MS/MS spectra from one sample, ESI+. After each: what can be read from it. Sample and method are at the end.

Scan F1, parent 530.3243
83.0845 (5, C6H11+), 93.0687 (5), 104.1063 (6), 105.0714 (5), 107.0879 (9), 119.0869 (7), 121.1003 (5, C9H13+), 358.3152 (7), 389.3068 (100), 390.3062 (27), 391.3130 (8), 475.2817 (15, C24H44O7P+ (C3H5N lost))
[M+H]+ of LPE 22:4, C27H48NO7P (rule-based lipid annotation). RT 7.2 min.

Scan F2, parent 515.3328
106.0498 (42, C3H8NO3+), 135.1174 (13, C10H15+), 153.1277 (28, C10H17O+), 184.0708 (8), 194.1550 (9), 212.1638 (25, C12H22NO2+), 230.1746 (9, C12H24NO3+), 240.1593 (100, C13H22NO3+), 241.1614 (23), 258.1698 (39, C13H24NO4+), 259.1718 (7), 276.1836 (6), 410.2906 (5, C23H40NO5+), 469.3280 (5, C25H45N2O6+ (CH2O2 lost))
Ion formula C26H47N2O8+; adduct and structure open. (p = 1.00). RT 6.8 min.

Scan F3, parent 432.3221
96.0684 (4), 109.0757 (26, C6H9N2+), 110.0792 (2), 124.0863 (2, C6H10N3+), 126.1020 (16, C6H12N3+), 153.0654 (18, C7H9N2O2+), 170.0919 (23, C7H12N3O2+), 171.0950 (2), 386.3164 (5, C24H40N3O+ (CH2O2 lost)), 387.3205 (1), 388.3324 (29, C24H42N3O+ (CO2 lost)), 389.3349 (8), 414.3133 (2), 432.3221 (100, precursor)
Ion C25H42N3O3+, likely [M+H]+ of C25H41N3O3; structure open. Class: Carboxylic acids and derivatives. (p = 0.98). RT 6.6 min.

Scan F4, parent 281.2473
81.0704 (52, C6H9+), 83.0858 (45, C6H11+), 93.0700 (37, C7H9+), 95.0853 (100, C7H11+), 97.1013 (37, C7H13+), 105.0697 (44, C8H9+), 107.0853 (48, C8H11+), 109.1011 (71, C8H13+), 119.0854 (55, C9H11+), 121.1009 (40, C9H13+), 133.1007 (77, C10H13+), 135.1163 (33, C10H15+), 147.1165 (59, C11H15+), 161.1320 (38)
Ion formula C18H33O2+; adduct and structure open. (p = 1.00). RT 7.3 min.

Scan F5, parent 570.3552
104.1071 (26, C5H14NO+), 124.9984 (7), 184.0729 (100, C5H15NO4P+), 185.0775 (8), 389.3072 (8), 552.3448 (5, C30H51NO6P+ (H2O lost)), 570.3536 (23, precursor)
Lipid: LPC 22:5 (C30H52NO7P, [M+H]+). RT 7.1 min.

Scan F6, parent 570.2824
88.0396 (20), 98.9836 (23, H4O4P+), 105.0702 (15, C8H9+), 106.0482 (11), 131.0848 (17, C10H11+), 147.1161 (13, C11H15+), 155.0095 (17, C3H8O5P+), 159.1175 (12), 173.0207 (26, C3H10O6P+), 282.2771 (13), 385.2739 (100, C25H37O3+), 386.2762 (30), 398.2693 (16, C25H36NO3+), 481.2325 (31)
Tentative: LPS 22:6 (C28H44NO9P, [M+H]+). RT 6.7 min.

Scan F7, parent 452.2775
155.0112 (4), 237.2190 (5), 280.2634 (17, C18H34NO+), 311.2577 (100, C19H35O3+), 312.2609 (20)
lysophosphatidylethanolamine; LPE 16:1; C21H42NO7P; [M+H]+. RT 6.5 min.

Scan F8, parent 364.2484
91.0539 (6, C7H7+), 119.0492 (15, C8H7O+), 123.0428 (19, C7H7O2+), 136.0754 (100, C8H10NO+), 137.0776 (10), 147.0421 (13), 165.0554 (43), 182.0803 (15, C9H12NO3+), 294.2757 (4)
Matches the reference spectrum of N-Dodecanoyl-L-Tyrosine. Formula C21H33NO4, ion [M+H]+, structure C(=O)(O)C(Cc1ccc(O)cc1)NC(=O)CCCCCCCCCCC. Chain, branch and double-bond positions are not determined. RT 6.7 min.

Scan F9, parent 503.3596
109.0756 (6, C6H9N2+), 124.0866 (5, C6H10N3+), 126.1020 (11, C6H12N3+), 153.0653 (11, C7H9N2O2+), 168.1142 (6), 170.0920 (47, C7H12N3O2+), 180.1134 (4, C9H14N3O+), 197.1396 (21, C9H17N4O+), 224.1036 (11, C12H16O4+•), 241.1286 (81, C10H17N4O3+), 242.1312 (8), 459.3708 (7), 503.3606 (100, precursor)
Ion C28H47N4O4+, likely [M+H]+ of C28H46N4O4; structure open. (p = 0.94). RT 6.5 min.
Structure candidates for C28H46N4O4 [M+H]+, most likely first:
CCCCCC=CCC=CCCCCCCCC(=O)NCCC(=O)NC(Cc1cncn1C)C(=O)O (in silico) 0.22
something else 0.78

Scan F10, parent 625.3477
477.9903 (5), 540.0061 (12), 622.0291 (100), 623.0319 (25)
Unassigned. RT 6.5 min.

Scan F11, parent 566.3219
124.9991 (7), 146.9819 (30, C2H5NaO4P+), 184.0727 (100), 185.0749 (5), 361.2738 (10, C23H37O3+), 383.2575 (9, C25H35O3+), 474.2021 (4), 507.2480 (18, C25H41NaO7P+ (C3H9N lost)), 508.2527 (6), 566.3171 (8, precursor)
Ion formula C28H50NNaO7P+; adduct and structure open. (p = 1.00). RT 6.7 min.

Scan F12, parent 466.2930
86.0960 (4, C5H12N+), 104.1071 (6, C5H14NO+), 124.9978 (5), 135.1150 (5), 184.0726 (18, C5H15NO4P+), 294.2782 (16, C19H36NO+), 295.2833 (4), 325.2737 (100, C20H37O3+), 326.2768 (20), 389.3286 (7)
Ion formula C22H45NO7P+; adduct and structure open. (p = 1.00). RT 6.9 min.

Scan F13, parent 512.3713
86.0969 (8, C5H12N+), 104.1069 (75, C5H14NO+), 105.1098 (4), 124.9994 (24, C2H6O4P+), 181.0249 (9, C5H10O5P+), 184.0735 (49, C5H15NO4P+), 240.0987 (17, C8H19NO5P+), 258.1097 (100, C8H21NO6P+), 259.1128 (10), 480.3449 (63, C24H51NO6P+ (CH4O lost)), 481.3484 (21)
Ion C25H55NO7P+, likely [M+H]+ of C25H54NO7P; structure open. (p = 0.99). RT 7.1 min.
Structure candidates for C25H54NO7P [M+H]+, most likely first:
1-O-(2-methoxyhexadecyl)-glycerol-3-phosphocholine, CCCCCCCCCCCCCCC(COCC(O)COP(=O)([O-])OCC[N+](C)(C)C)OC 0.23
CCCCCCCCCCCCCCCC(OC)OCC(O)COP(=O)([O-])OCC[N+](C)(C)C (in silico) 0.13
something else 0.64

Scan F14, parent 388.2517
81.0697 (6, C6H9+), 95.0860 (11, C7H11+), 108.0112 (8, C2H6NO2S+), 109.1007 (10, C8H13+), 121.1005 (4, C9H13+), 123.1173 (5, C9H15+), 126.0215 (100, C2H8NO3S+), 128.0179 (5), 133.1008 (5, C10H13+), 263.2361 (10, C18H31O+)
C20H37NO4S, seen as [M+H]+: FA 18:2 amide of taurine. Double-bond position and branching are not determined. RT 6.8 min.

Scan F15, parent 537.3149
128.0312 (2, C3H7NNaO3+), 262.1416 (5, C13H21NNaO3+), 280.1515 (52, C13H23NNaO4+), 281.1544 (10), 450.2810 (9, C23H41NNaO6+ (C3H5NO2 lost)), 451.2830 (2), 519.3084 (6), 520.3073 (4), 537.3156 (100, precursor)
Ion formula C26H46N2NaO8+; adduct and structure open. Class: Macrolides and analogues. (p = 0.99). RT 6.8 min.

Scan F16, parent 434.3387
96.0671 (3), 97.0755 (1, C5H9N2+), 109.0760 (19, C6H9N2+), 110.0789 (1), 124.0864 (2, C6H10N3+), 126.1017 (12, C6H12N3+), 153.0656 (13, C7H9N2O2+), 170.0919 (19, C7H12N3O2+), 171.0933 (2), 388.3336 (5), 390.3481 (26, C24H44N3O+ (CO2 lost)), 391.3511 (8), 416.3286 (2), 434.3379 (100, precursor)
Ion C25H44N3O3+, likely [M+H]+ of C25H43N3O3; structure open. (p = 0.99). RT 7.0 min.

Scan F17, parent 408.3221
96.0684 (6), 109.0758 (34, C6H9N2+), 110.0781 (2), 124.0872 (2, C6H10N3+), 126.1019 (20, C6H12N3+), 148.0034 (13), 153.0656 (23, C7H9N2O2+), 170.0924 (26, C7H12N3O2+), 171.0946 (2), 346.3195 (2, C22H40N3+ (CH2O3 lost)), 362.3172 (8, C22H40N3O+ (CH2O2 lost)), 364.3325 (35, C22H42N3O+ (CO2 lost)), 365.3360 (8), 408.3225 (100, precursor)
Ion C23H42N3O3+, likely [M+H]+ of C23H41N3O3; structure open. (p = 0.99). RT 6.8 min.
Structure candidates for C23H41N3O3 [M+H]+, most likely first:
CCCCCCCCCCCCCCCC(=O)NC(Cc1cncn1C)C(=O)O (in silico) 0.22
something else 0.78

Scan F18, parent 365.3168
305.2953 (100, C20H37N2+ (C2H4O2 lost)), 306.2982 (21), 319.3093 (6, C21H39N2+ (CH2O2 lost)), 347.3055 (54, C22H39N2O+ (H2O lost)), 348.3094 (11), 365.3168 (73, precursor)
Ion C22H41N2O2+, likely [M+H]+ of C22H40N2O2; structure open. (p = 0.97). RT 7.1 min.

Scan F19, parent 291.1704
114.1280 (6, C7H16N+), 121.0277 (100, C7H5O2+), 122.0315 (8), 171.1483 (11, C9H19N2O+), 176.0686 (9), 291.1699 (16, precursor)
Ion C16H23N2O3+, likely [M+H]+ of C16H22N2O3; structure open. (p = 0.74). RT 6.6 min.

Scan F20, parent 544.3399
86.0966 (4, C5H12N+), 104.1068 (21, C5H14NO+), 124.9991 (6, C2H6O4P+), 184.0730 (100, C5H15NO4P+), 185.0763 (6), 483.2498 (10), 526.3277 (5, C28H49NO6P+ (H2O lost)), 544.3394 (20, precursor)
Level 3: LPC 20:4 | C28H50NO7P | [M+H]+. RT 6.8 min.

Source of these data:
Source given for the study: food metagenome
MS platform: maXis
Extract: ethanol
Method: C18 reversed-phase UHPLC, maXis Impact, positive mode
Material: turkey
Study: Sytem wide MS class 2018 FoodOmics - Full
